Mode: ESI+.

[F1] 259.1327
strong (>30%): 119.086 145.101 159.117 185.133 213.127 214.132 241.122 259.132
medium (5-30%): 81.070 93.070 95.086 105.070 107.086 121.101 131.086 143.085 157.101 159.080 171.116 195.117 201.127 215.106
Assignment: Composition C16H19O3+; not identified further. RT 3.2 min.
Assigned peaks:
- m/z 259.132 precursor
- m/z 241.122 C16H17O2+ (H2O lost)
- m/z 215.106 C14H15O2+ (C2H4O lost)
- m/z 213.127 C15H17O+ (CH2O2 lost)
- m/z 201.127 C14H17O+ (C2H2O2 lost)
- m/z 195.117 C15H15+ (CH2O2 + H2O lost)
- m/z 185.133 C14H17+ (C2H2O3 lost)
- m/z 171.116 C13H15+ (C3H4O3 lost)
- m/z 159.080 C11H11O+
- m/z 157.101 C12H13+
- m/z 143.085 C11H11+
- m/z 119.086 C9H11+
- m/z 107.086 C8H11+
- m/z 105.070 C8H9+
- m/z 95.086 C7H11+
- m/z 93.070 C7H9+
- m/z 81.070 C6H9+

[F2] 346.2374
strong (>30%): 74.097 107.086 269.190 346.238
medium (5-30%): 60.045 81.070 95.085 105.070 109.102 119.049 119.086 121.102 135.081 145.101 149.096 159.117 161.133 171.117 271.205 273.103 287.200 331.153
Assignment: Composition C21H32NO3+; not identified further. RT 3.3 min.
Assigned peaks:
- m/z 346.238 precursor
- m/z 287.200 C19H27O2+ (C2H5NO lost)
- m/z 269.190 C19H25O+ (C2H7NO2 lost)
- m/z 171.117 C13H15+
- m/z 161.133 C12H17+
- m/z 135.081 C9H11O+
- m/z 119.086 C9H11+
- m/z 119.049 C8H7O+
- m/z 109.102 C8H13+
- m/z 107.086 C8H11+
- m/z 105.070 C8H9+
- m/z 95.085 C7H11+
- m/z 81.070 C6H9+
- m/z 74.097 C4H12N+
- m/z 60.045 C2H6NO+

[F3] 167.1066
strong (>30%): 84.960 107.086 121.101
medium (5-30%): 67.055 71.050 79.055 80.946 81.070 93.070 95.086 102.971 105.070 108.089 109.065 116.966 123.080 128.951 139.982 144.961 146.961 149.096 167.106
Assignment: C10H15O2+; most likely C10H14O2 as [M+H]+. No structure assigned. RT 3.4 min.
Assigned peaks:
- m/z 167.106 precursor
- m/z 123.080 C8H11O+ (C2H4O lost)
- m/z 109.065 C7H9O+ (C3H6O lost)
- m/z 107.086 C8H11+ (C2H4O2 lost)
- m/z 105.070 C8H9+ (C2H6O2 lost)
- m/z 95.086 C7H11+ (C3H4O2 lost)
- m/z 93.070 C7H9+ (C3H6O2 lost)
- m/z 81.070 C6H9+ (C4H6O2 lost)
- m/z 79.055 C6H7+ (C4H8O2 lost)
- m/z 71.050 C4H7O+ (C6H8O lost)
- m/z 67.055 C5H7+

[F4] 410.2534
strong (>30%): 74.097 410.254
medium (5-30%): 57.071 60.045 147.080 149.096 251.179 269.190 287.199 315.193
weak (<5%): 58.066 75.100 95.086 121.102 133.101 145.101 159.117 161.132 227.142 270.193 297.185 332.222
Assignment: Composition C22H36NO6+; not identified further. RT 3.2 min.
Assigned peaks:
- m/z 410.254 precursor
- m/z 297.185 C20H25O2+
- m/z 269.190 C19H25O+
- m/z 147.080 C10H11O+
- m/z 74.097 C4H12N+
- m/z 60.045 C2H6NO+
- m/z 57.071 C4H9+

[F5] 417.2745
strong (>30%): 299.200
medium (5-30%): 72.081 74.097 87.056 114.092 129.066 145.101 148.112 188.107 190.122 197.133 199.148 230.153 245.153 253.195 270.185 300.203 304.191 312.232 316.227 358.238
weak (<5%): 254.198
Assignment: Composition C24H37N2O4+; not identified further. This ion alone may not settle the call. RT 3.2 min.
Assigned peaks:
- m/z 358.238 C22H32NO3+ (C2H5NO lost)
- m/z 316.227 C20H30NO2+
- m/z 312.232 C21H30NO+
- m/z 304.191 C18H26NO3+
- m/z 299.200 C20H27O2+
- m/z 270.185 C18H24NO+
- m/z 253.195 C19H25+
- m/z 245.153 C16H21O2+
- m/z 230.153 C15H20NO+
- m/z 199.148 C15H19+
- m/z 197.133 C15H17+
- m/z 190.122 C12H16NO+
- m/z 188.107 C12H14NO+
- m/z 148.112 C10H14N+
- m/z 129.066 C5H9N2O2+
- m/z 114.092 C6H12NO+
- m/z 87.056 C3H7N2O+
- m/z 74.097 C4H12N+
- m/z 72.081 C4H10N+

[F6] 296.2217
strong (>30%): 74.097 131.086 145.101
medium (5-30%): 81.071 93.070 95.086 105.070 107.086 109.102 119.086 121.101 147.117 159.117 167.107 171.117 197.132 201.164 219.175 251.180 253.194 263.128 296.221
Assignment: Composition C17H30NO3+; not identified further. RT 3.3 min.
Assigned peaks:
- m/z 296.221 precursor
- m/z 219.175 C15H23O+ (C2H7NO2 lost)
- m/z 201.164 C15H21+ (C2H9NO3 lost)
- m/z 197.132 C15H17+ (C2H13NO3 lost)
- m/z 167.107 C10H15O2+
- m/z 119.086 C9H11+
- m/z 109.102 C8H13+
- m/z 107.086 C8H11+
- m/z 105.070 C8H9+
- m/z 95.086 C7H11+
- m/z 93.070 C7H9+
- m/z 81.071 C6H9+

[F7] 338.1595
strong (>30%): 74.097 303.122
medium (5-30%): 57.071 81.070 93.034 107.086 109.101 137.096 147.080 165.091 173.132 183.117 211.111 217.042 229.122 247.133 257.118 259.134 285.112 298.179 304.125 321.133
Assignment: Composition C17H24NO6+; not identified further. RT 3.2 min.
Assigned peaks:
- m/z 321.133 C17H21O6+ (NH3 lost)
- m/z 303.122 C17H19O5+ (H2O + NH3 lost)
- m/z 285.112 C17H17O4+ (2 H2O + NH3 lost)
- m/z 259.134 C16H19O3+ (CH5NO3 lost)
- m/z 257.118 C16H17O3+ (CH7NO3 lost)
- m/z 247.133 C15H19O3+ (C2H5NO3 lost)
- m/z 229.122 C15H17O2+
- m/z 211.111 C15H15O+
- m/z 183.117 C14H15+
- m/z 165.091 C10H13O2+
- m/z 147.080 C10H11O+
- m/z 137.096 C9H13O+
- m/z 109.101 C8H13+
- m/z 107.086 C8H11+
- m/z 93.034 C6H5O+
- m/z 81.070 C6H9+
- m/z 57.071 C4H9+

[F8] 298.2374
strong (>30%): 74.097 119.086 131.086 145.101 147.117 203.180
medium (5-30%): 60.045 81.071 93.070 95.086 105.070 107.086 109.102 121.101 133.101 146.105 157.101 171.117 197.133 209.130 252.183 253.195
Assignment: Composition C17H32NO3+; not identified further. RT 3.3 min.
Assigned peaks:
- m/z 203.180 C15H23+ (C2H9NO3 lost)
- m/z 157.101 C12H13+
- m/z 119.086 C9H11+
- m/z 109.102 C8H13+
- m/z 107.086 C8H11+
- m/z 105.070 C8H9+
- m/z 95.086 C7H11+
- m/z 93.070 C7H9+
- m/z 81.071 C6H9+

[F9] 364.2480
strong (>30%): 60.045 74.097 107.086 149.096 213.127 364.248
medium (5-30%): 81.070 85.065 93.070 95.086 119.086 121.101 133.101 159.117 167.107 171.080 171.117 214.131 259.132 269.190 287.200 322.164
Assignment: Composition C21H34NO4+; not identified further. RT 3.2 min.
Assigned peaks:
- m/z 364.248 precursor
- m/z 269.190 C19H25O+ (C2H9NO3 lost)
- m/z 171.117 C13H15+
- m/z 171.080 C12H11O+
- m/z 167.107 C10H15O2+
- m/z 119.086 C9H11+
- m/z 107.086 C8H11+
- m/z 95.086 C7H11+
- m/z 93.070 C7H9+
- m/z 85.065 C5H9O+
- m/z 81.070 C6H9+

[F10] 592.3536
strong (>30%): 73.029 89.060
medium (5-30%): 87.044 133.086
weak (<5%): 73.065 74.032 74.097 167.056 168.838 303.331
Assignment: C25H54NO14+; most likely C25H50O14 as [M+NH4]+. No structure assigned. Class: Carboxylic acids and derivatives. RT 3.2 min.
Chance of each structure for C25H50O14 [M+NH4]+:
- O=COCCOCCOCCOCCOCCOCCOCCOCCOCCOCCOCCOCCO (in silico), p=0.19
- COC(=O)COCCOCCOCCOCCOCCOCCOCCOCCOCCOCCOCCO, p=0.05
- O=C(O)CCOCCOCCOCCOCCOCCOCCOCCOCCOCCOCCOCCO, p=0.04
- none of these, p=0.72
Assigned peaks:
- m/z 89.060 C4H9O2+
- m/z 87.044 C4H7O2+
- m/z 73.029 C3H5O2+

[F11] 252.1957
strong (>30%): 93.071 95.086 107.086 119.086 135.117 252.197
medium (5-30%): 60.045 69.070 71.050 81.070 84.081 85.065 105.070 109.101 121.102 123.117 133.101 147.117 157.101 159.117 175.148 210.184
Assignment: Composition C15H26NO2+; not identified further. RT 3.2 min.
Assigned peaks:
- m/z 252.197 precursor
- m/z 175.148 C13H19+ (C2H7NO2 lost)
- m/z 157.101 C12H13+ (C3H13NO2 lost)
- m/z 119.086 C9H11+
- m/z 109.101 C8H13+
- m/z 107.086 C8H11+
- m/z 105.070 C8H9+
- m/z 95.086 C7H11+
- m/z 93.071 C7H9+
- m/z 85.065 C5H9O+
- m/z 81.070 C6H9+
- m/z 71.050 C4H7O+
- m/z 69.070 C5H9+

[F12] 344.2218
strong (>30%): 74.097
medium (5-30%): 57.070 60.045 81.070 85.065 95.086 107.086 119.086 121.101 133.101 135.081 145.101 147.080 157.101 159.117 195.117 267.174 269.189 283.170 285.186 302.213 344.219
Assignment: Best ion formula, uncertain: C21H30NO3+. RT 3.5 min.
Assigned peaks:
- m/z 344.219 precursor
- m/z 302.213 C19H28NO2+ (C2H2O lost)
- m/z 285.186 C19H25O2+ (C2H5NO lost)
- m/z 283.170 C19H23O2+ (C2H7NO lost)
- m/z 195.117 C15H15+
- m/z 157.101 C12H13+
- m/z 147.080 C10H11O+
- m/z 135.081 C9H11O+
- m/z 119.086 C9H11+
- m/z 107.086 C8H11+
- m/z 95.086 C7H11+
- m/z 85.065 C5H9O+
- m/z 81.070 C6H9+
- m/z 74.097 C4H12N+
- m/z 60.045 C2H6NO+
- m/z 57.070 C4H9+

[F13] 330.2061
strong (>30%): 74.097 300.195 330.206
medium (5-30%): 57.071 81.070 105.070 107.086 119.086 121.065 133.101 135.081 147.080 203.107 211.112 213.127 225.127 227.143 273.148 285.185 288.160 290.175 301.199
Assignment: Best ion formula, uncertain: C20H28NO3+. RT 3.3 min.
Assigned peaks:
- m/z 330.206 precursor
- m/z 300.195 C19H26NO2+ (CH2O lost)
- m/z 290.175 C17H24NO3+ (C3H4 lost)
- m/z 288.160 C17H22NO3+ (C3H6 lost)
- m/z 285.185 C19H25O2+ (CH3NO lost)
- m/z 273.148 C17H21O3+ (C3H7N lost)
- m/z 227.143 C16H19O+
- m/z 225.127 C16H17O+
- m/z 211.112 C15H15O+
- m/z 203.107 C13H15O2+
- m/z 147.080 C10H11O+
- m/z 135.081 C9H11O+
- m/z 121.065 C8H9O+
- m/z 119.086 C9H11+
- m/z 107.086 C8H11+
- m/z 105.070 C8H9+
- m/z 81.070 C6H9+
- m/z 74.097 C4H12N+
- m/z 57.071 C4H9+

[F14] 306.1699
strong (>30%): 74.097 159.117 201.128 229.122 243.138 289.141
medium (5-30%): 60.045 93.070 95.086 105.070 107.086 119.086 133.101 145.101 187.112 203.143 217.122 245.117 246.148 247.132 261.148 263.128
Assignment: Composition C17H24NO4+; not identified further. RT 3.1 min.
Assigned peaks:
- m/z 263.128 C15H19O4+ (C2H5N lost)
- m/z 246.148 C15H20NO2+ (C2H4O2 lost)
- m/z 245.117 C15H17O3+ (C2H7NO lost)
- m/z 243.138 C16H19O2+ (CH5NO2 lost)
- m/z 229.122 C15H17O2+ (C2H7NO2 lost)
- m/z 217.122 C14H17O2+ (C3H7NO2 lost)
- m/z 203.143 C14H19O+
- m/z 201.128 C14H17O+
- m/z 187.112 C13H15O+
- m/z 119.086 C9H11+
- m/z 107.086 C8H11+
- m/z 105.070 C8H9+
- m/z 95.086 C7H11+
- m/z 93.070 C7H9+

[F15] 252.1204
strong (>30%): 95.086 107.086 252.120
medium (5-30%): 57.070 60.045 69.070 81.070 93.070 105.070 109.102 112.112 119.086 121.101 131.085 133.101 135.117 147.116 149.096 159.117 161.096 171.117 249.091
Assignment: Composition C11H19NNaO4+; not identified further. This ion alone may not settle the call. RT 3.4 min.
Assigned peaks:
- m/z 252.120 precursor
- m/z 161.096 C11H13O+ (H6NNaO3 lost)
- m/z 119.086 C9H11+
- m/z 112.112 C7H14N+
- m/z 109.102 C8H13+
- m/z 107.086 C8H11+
- m/z 105.070 C8H9+
- m/z 95.086 C7H11+
- m/z 93.070 C7H9+
- m/z 81.070 C6H9+
- m/z 69.070 C5H9+
- m/z 60.045 C2H6NO+
- m/z 57.070 C4H9+

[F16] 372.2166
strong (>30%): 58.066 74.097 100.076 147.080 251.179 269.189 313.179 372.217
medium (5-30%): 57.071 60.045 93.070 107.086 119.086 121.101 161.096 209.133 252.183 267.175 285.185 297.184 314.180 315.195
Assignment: Composition C22H30NO4+; not identified further. RT 3.2 min.
Assigned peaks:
- m/z 372.217 precursor
- m/z 315.195 C20H27O3+ (C2H3NO lost)
- m/z 285.185 C19H25O2+ (C3H5NO2 lost)
- m/z 267.175 C19H23O+
- m/z 251.179 C19H23+
- m/z 209.133 C16H17+
- m/z 161.096 C11H13O+
- m/z 147.080 C10H11O+
- m/z 119.086 C9H11+
- m/z 107.086 C8H11+
- m/z 100.076 C5H10NO+
- m/z 93.070 C7H9+
- m/z 74.097 C4H12N+
- m/z 60.045 C2H6NO+
- m/z 58.066 C3H8N+
- m/z 57.071 C4H9+

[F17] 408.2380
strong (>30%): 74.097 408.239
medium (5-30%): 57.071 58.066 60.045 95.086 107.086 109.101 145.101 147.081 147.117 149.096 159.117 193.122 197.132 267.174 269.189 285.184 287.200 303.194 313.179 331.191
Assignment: Composition C22H34NO6+; not identified further. RT 3.1 min.
Assigned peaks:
- m/z 408.239 precursor
- m/z 331.191 C20H27O4+ (C2H7NO2 lost)
- m/z 313.179 C20H25O3+ (C2H9NO3 lost)
- m/z 285.184 C19H25O2+
- m/z 267.174 C19H23O+
- m/z 197.132 C15H17+
- m/z 193.122 C12H17O2+
- m/z 147.081 C10H11O+
- m/z 109.101 C8H13+
- m/z 107.086 C8H11+
- m/z 95.086 C7H11+
- m/z 74.097 C4H12N+
- m/z 60.045 C2H6NO+
- m/z 58.066 C3H8N+
- m/z 57.071 C4H9+

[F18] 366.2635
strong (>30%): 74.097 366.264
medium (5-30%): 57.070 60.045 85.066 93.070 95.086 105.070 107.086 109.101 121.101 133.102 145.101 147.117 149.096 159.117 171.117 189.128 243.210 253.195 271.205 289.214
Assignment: Composition C21H36NO4+; not identified further. RT 3.4 min.
Assigned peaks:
- m/z 366.264 precursor
- m/z 253.195 C19H25+
- m/z 243.210 C18H27+
- m/z 189.128 C13H17O+
- m/z 171.117 C13H15+
- m/z 109.101 C8H13+
- m/z 107.086 C8H11+
- m/z 105.070 C8H9+
- m/z 95.086 C7H11+
- m/z 93.070 C7H9+
- m/z 85.066 C5H9O+
- m/z 57.070 C4H9+

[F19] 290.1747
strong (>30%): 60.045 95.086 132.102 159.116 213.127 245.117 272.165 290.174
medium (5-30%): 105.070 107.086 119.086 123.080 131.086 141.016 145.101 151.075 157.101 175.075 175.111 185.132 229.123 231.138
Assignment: Composition C17H24NO3+; not identified further. RT 3.2 min.
Assigned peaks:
- m/z 290.174 precursor
- m/z 272.165 C17H22NO2+ (H2O lost)
- m/z 245.117 C15H17O3+ (C2H7N lost)
- m/z 231.138 C15H19O2+ (C2H5NO lost)
- m/z 229.123 C15H17O2+ (C2H7NO lost)
- m/z 185.132 C14H17+
- m/z 175.075 C11H11O2+
- m/z 157.101 C12H13+
- m/z 151.075 C9H11O2+
- m/z 132.102 C6H14NO2+
- m/z 123.080 C8H11O+
- m/z 119.086 C9H11+
- m/z 107.086 C8H11+
- m/z 105.070 C8H9+
- m/z 95.086 C7H11+
- m/z 60.045 C2H6NO+

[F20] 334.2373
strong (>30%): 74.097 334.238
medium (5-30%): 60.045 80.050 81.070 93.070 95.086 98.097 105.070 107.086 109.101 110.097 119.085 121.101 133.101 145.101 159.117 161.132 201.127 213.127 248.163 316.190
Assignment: Composition C20H32NO3+; not identified further. RT 3.3 min.
Chance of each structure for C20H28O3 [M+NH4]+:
- CC(C)(O)c1ccc2c(c1)CCC1C(C)(C(=O)O)CCCC21C, p=0.12
- none of these, p=0.88
Assigned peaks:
- m/z 334.238 precursor
- m/z 161.132 C12H17+
- m/z 119.085 C9H11+
- m/z 110.097 C7H12N+
- m/z 109.101 C8H13+
- m/z 107.086 C8H11+
- m/z 105.070 C8H9+
- m/z 98.097 C6H12N+
- m/z 95.086 C7H11+
- m/z 93.070 C7H9+
- m/z 81.070 C6H9+
- m/z 80.050 C5H6N+
- m/z 74.097 C4H12N+
- m/z 60.045 C2H6NO+

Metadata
Source given for the study: environmental samples
MS platform: Q Exactive HF
Preparation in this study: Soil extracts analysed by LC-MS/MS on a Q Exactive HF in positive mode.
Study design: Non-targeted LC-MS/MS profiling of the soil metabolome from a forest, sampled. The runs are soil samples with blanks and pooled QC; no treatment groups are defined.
Method: positive mode LC-MS/MS, Q Exactive HF
Material: forest soil
Setting: forest
Title: Tuebingen Forest Soil Meta-Metabolome
Keywords: Soil, Meta-Metabolome
